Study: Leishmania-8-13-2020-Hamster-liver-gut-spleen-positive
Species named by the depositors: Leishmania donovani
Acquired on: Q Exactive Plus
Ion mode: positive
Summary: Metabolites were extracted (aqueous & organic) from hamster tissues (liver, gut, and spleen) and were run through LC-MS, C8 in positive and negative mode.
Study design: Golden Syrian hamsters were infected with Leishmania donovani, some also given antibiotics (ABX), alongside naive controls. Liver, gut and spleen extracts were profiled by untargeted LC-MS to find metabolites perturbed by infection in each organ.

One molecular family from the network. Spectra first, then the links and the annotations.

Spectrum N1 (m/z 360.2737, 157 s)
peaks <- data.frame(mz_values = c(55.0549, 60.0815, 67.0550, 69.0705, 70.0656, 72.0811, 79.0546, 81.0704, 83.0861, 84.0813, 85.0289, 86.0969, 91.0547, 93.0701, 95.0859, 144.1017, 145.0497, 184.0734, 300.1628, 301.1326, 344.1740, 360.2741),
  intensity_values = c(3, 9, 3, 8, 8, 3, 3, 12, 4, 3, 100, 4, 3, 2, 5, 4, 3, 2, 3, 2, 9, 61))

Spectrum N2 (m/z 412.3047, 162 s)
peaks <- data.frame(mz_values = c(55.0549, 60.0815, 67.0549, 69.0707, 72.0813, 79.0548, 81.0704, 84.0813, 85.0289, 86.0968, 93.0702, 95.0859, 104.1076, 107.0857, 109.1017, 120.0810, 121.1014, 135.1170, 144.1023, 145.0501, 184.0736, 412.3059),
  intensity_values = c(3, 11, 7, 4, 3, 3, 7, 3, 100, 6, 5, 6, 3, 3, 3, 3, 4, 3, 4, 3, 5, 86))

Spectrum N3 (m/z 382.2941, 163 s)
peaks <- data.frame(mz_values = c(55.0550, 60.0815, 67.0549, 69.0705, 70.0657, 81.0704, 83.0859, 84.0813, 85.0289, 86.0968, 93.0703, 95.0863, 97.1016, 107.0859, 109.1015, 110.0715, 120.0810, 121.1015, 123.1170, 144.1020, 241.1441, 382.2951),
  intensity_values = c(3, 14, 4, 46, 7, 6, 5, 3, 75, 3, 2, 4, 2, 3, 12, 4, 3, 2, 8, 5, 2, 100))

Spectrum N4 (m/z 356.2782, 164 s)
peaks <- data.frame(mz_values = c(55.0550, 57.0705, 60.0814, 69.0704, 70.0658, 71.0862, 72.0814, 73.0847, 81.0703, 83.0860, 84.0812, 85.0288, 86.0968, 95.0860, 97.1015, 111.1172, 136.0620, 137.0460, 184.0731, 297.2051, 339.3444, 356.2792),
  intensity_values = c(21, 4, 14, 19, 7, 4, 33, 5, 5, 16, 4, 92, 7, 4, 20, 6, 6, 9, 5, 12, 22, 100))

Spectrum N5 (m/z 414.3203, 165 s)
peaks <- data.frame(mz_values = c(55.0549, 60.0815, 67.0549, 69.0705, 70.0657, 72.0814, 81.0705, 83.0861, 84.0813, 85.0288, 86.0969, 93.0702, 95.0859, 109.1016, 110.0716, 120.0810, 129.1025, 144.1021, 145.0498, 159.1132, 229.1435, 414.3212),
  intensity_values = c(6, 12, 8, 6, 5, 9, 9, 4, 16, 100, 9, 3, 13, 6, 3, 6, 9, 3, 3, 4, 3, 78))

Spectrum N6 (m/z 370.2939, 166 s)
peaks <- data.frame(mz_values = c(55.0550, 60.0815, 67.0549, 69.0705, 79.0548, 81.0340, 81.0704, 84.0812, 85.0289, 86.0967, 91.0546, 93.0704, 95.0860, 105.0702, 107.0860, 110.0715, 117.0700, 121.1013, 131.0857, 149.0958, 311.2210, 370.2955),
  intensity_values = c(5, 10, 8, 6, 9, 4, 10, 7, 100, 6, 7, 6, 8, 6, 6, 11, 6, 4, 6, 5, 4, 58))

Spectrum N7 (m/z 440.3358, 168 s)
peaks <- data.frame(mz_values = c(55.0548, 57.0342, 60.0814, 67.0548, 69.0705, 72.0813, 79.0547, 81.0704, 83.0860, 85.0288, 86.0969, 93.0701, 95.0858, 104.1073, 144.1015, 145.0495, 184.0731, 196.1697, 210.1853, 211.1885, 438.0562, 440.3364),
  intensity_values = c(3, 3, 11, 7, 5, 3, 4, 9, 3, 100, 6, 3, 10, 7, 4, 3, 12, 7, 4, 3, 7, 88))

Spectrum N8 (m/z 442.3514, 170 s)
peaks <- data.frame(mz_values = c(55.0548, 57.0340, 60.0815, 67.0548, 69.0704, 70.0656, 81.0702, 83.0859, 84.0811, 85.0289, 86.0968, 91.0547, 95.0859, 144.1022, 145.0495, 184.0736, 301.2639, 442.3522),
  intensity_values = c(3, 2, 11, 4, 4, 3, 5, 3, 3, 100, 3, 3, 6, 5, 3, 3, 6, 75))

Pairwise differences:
N8 - N2: 30.0467 (+C2H6)
N7 - N2: 28.0311 (+C2H4)
N5 - N2: 2.0156 (+H2)
N2 - N1: 52.0310 (+C4H4)
N2 - N3: 30.0107 (+CH2O)
N2 - N6: 42.0108 (+C2H2O)
N2 - N4: 56.0265 (+C3H4O)

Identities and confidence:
N2: [M+H]+ of CAR 16:2;O, C23H41NO5 (rule-based lipid annotation).
N8: [M+H]+ of CAR 18:1;O, C25H47NO5 (rule-based lipid annotation).
N7: Lipid: CAR 18:2;O (C25H45NO5, [M+H]+).
N5: acylcarnitine; CAR 16:1;O; C23H43NO5; [M+H]+.
N1: [M+H]+ of CAR 12:0;O, C19H37NO5 (rule-based lipid annotation).
N3: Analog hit: CAR 18:2 | [M+H]+ | delta -42.0470 | -C3H6. So [M+H]+ of C22H39NO4. Suggests C3H6 fewer (shorter chain). The link is tentative.
N6: Lipid: CAR 14:1 (C21H39NO4, [M+H]+). The chain is known only by its carbons and double bonds.
N4: CAR 13:1, C20H37NO4, [M+H]+; acylcarnitine by its class-specific fragments.
